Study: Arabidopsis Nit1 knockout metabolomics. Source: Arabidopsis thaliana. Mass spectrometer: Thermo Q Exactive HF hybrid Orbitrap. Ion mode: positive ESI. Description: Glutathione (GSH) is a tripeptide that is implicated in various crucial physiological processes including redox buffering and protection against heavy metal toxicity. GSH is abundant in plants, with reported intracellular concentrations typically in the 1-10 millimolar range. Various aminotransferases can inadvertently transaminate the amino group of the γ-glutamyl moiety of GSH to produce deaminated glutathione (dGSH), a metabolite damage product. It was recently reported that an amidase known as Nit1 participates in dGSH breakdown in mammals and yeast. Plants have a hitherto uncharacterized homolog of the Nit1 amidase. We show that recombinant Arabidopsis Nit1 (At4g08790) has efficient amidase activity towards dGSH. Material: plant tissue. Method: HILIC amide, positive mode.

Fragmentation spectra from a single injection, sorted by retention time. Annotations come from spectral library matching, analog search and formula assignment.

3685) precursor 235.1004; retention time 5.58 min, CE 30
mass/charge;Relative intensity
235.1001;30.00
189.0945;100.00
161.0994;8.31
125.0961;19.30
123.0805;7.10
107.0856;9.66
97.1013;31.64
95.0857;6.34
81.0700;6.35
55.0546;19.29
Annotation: Likely formula C10H18O4S ([M+H]+, ion C10H19O4S+). (p = 0.98).
Peak assignments: 55.0546 C4H7+ loss of C6H12O4S; 81.0700 C6H9+ loss of C4H10O4S; 95.0857 C7H11+ loss of C3H8O4S; 97.1013 C7H13+ loss of C3H6O4S; 107.0856 C8H11+ loss of C2H8O4S; 123.0805 C8H11O+ loss of C2H8O3S; 125.0961 C8H13O+ loss of C2H6O3S; 161.0994 C8H17OS+ loss of C2H2O3; 189.0945 C9H17O2S+ loss of CH2O2; 235.1001 C10H19O4S+ (precursor)

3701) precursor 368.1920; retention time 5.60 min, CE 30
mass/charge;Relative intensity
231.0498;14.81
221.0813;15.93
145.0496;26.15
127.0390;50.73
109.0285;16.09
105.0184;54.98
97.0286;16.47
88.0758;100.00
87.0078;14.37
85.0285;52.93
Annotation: The ion is C15H30NO9+. Likely class: Fatty Acyls. (p = 0.96).
Peak assignments: 85.0285 C4H5O2+; 87.0078 C3H3O3+; 97.0286 C5H5O2+; 105.0184 C3H5O4+; 109.0285 C6H5O2+; 127.0390 C6H7O3+; 145.0496 C6H9O4+; 221.0813 C12H13O4+ loss of C3H17NO5

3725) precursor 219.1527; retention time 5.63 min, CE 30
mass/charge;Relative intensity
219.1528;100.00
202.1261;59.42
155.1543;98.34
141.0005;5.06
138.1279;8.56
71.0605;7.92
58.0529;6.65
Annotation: Likely formula C10H22N2OS ([M+H]+, ion C10H23N2OS+). (p = 1.00).
Peak assignments: 71.0605 C3H7N2+ loss of C7H16OS; 138.1279 C9H16N+ loss of CH7NOS; 155.1543 C9H19N2+ loss of CH4OS; 202.1261 C10H20NOS+ loss of NH3; 219.1528 C10H23N2OS+ (precursor)
Candidates for C10H22N2OS [M+H]+, with the chance of each: C[S+]([O-])CCCCCCCCC(=N)N (in silico) 19%; C[S+]([O-])CCCCCCCCC=NN (in silico) 3%; none of these 78%

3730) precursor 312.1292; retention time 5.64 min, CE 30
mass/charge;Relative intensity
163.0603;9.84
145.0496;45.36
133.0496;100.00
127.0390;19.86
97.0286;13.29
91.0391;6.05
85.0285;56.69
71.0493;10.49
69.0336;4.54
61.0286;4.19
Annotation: Likely formula C11H18O9 ([M+NH4]+, ion C11H22NO9+). Likely class: Organooxygen compounds. (p = 0.99).
Peak assignments: 61.0286 C2H5O2+; 69.0336 C4H5O+; 71.0493 C4H7O+; 85.0285 C4H5O2+; 91.0391 C3H7O3+; 97.0286 C5H5O2+; 127.0390 C6H7O3+ loss of C5H15NO6; 133.0496 C5H9O4+ loss of C6H13NO5; 145.0496 C6H9O4+ loss of C5H13NO5; 163.0603 C6H11O5+ loss of C5H11NO4

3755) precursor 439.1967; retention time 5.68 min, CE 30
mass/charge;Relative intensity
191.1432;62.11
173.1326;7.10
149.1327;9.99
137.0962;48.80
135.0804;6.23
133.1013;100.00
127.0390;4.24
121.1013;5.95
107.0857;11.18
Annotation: The ion is C22H31O9+. (p = 0.94).
Peak assignments: 107.0857 C8H11+; 121.1013 C9H13+; 127.0390 C6H7O3+; 133.1013 C10H13+; 135.0804 C9H11O+; 137.0962 C9H13O+; 149.1327 C11H17+; 173.1326 C13H17+; 191.1432 C13H19O+

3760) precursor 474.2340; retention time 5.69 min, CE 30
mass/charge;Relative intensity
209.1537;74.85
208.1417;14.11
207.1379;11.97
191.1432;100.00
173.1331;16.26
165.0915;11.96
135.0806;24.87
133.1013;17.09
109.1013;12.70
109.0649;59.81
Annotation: Likely formula C22H32O10 ([M+NH4]+, ion C22H36NO10+). (p = 0.98).
Peak assignments: 109.0649 C7H9O+; 109.1013 C8H13+; 133.1013 C10H13+; 135.0806 C9H11O+; 165.0915 C10H13O2+; 173.1331 C13H17+; 191.1432 C13H19O+; 207.1379 C13H19O2+; 209.1537 C13H21O2+

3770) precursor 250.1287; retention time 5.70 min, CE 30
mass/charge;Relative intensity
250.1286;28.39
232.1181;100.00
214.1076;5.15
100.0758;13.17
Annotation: Likely formula C10H19NO6 ([M+H]+, ion C10H20NO6+). (p = 0.99).
Peak assignments: 100.0758 C5H10NO+ loss of C5H10O5; 214.1076 C10H16NO4+ loss of 2 H2O; 232.1181 C10H18NO5+ loss of H2O; 250.1286 C10H20NO6+ (precursor)
Candidates for C10H19NO6 [M+H]+, with the chance of each: 1-deoxy-1-(4-morpholinyl)-alpha-d-fructopyranose, OC1COC(O)(CN2CCOCC2)C(O)C1O 25%; OCC1OC(O)(CN2CCOCC2)C(O)C1O 8%; OCC1OC(O)C(N2CCOCC2)C(O)C1O (in silico) 3%; none of these 64%

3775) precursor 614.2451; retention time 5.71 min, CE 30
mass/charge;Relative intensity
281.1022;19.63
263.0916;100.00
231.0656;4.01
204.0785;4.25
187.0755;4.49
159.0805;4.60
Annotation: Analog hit: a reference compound | COc1cc(C2c3cc(OC)c(OC4OC(CO)C(O)C(O)C4O)c(OC)c3CC(CO)C2CO)cc(OC)c1O | [M+NH4]+ | delta +13.9793 | +O -H2. 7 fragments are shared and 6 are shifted. Likely C28H36O14, observed as [M+NH4]+. Probably CH2 oxidized to a carbonyl; the site is not known. The scaffold is a hypothesis.
Peak assignments: 159.0805 C11H11O+; 187.0755 C12H11O2+; 231.0656 C13H11O4+; 263.0916 C14H15O5+; 281.1022 C14H17O6+

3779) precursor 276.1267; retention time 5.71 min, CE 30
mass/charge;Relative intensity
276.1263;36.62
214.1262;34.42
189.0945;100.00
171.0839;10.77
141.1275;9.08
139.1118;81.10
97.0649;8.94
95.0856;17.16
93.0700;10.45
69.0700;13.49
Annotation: The ion is C12H22NO4S+. Likely class: Carboxylic acids and derivatives. (p = 0.97).
Peak assignments: 69.0700 C5H9+; 93.0700 C7H9+ loss of C5H13NO4S; 95.0856 C7H11+ loss of C5H11NO4S; 97.0649 C6H9O+ loss of C6H13NO3S; 139.1118 C9H15O+ loss of C3H7NO3S; 141.1275 C9H17O+ loss of C3H5NO3S; 171.0839 C9H15OS+ loss of C3H7NO3; 189.0945 C9H17O2S+ loss of C3H5NO2; 214.1262 C11H20NOS+ loss of CH2O3; 276.1263 C12H22NO4S+ (precursor)

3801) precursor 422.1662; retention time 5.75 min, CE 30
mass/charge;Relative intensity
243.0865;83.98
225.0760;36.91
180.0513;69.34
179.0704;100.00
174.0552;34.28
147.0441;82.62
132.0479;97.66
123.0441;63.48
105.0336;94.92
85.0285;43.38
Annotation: The ion is C17H28NO11+. (p = 0.99).
Peak assignments: 85.0285 C4H5O2+; 105.0336 C7H5O+; 123.0441 C7H7O2+; 147.0441 C9H7O2+; 174.0552 C10H8NO2+; 179.0704 C10H11O3+; 180.0513 C5H10NO6+; 225.0760 C11H13O5+ loss of C6H15NO6; 243.0865 C11H15O6+ loss of C6H13NO5

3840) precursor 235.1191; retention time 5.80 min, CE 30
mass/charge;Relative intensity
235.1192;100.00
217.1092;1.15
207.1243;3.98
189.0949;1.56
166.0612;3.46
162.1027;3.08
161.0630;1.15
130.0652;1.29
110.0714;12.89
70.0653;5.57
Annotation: Putatively Cyclo(his-pro) (C11H14N4O2, [M+H]+): O=C1NC(Cc2cnc[nH]2)C(=O)N2CCCC12. (Organic acids and derivatives > Carboxylic acids and derivatives).
Peak assignments: 70.0653 C4H8N+ pyrrolinium (proline/pyrrolidine immonium); 110.0714 C5H8N3+ histidine immonium; 162.1027 C9H12N3+ loss of C2H3NO2; 166.0612 C7H8N3O2+ loss of C4H7N; 207.1243 C10H15N4O+ loss of CO; 217.1092 C11H13N4O+ loss of H2O; 235.1192 C11H15N4O2+ (precursor)

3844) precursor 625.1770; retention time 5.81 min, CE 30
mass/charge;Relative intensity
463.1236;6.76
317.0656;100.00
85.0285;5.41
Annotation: The ion is C28H33O16+. Likely class: Flavonoids. (p = 1.00).
Peak assignments: 85.0285 C4H5O2+; 317.0656 C16H13O7+; 463.1236 C22H23O11+ loss of C6H10O5
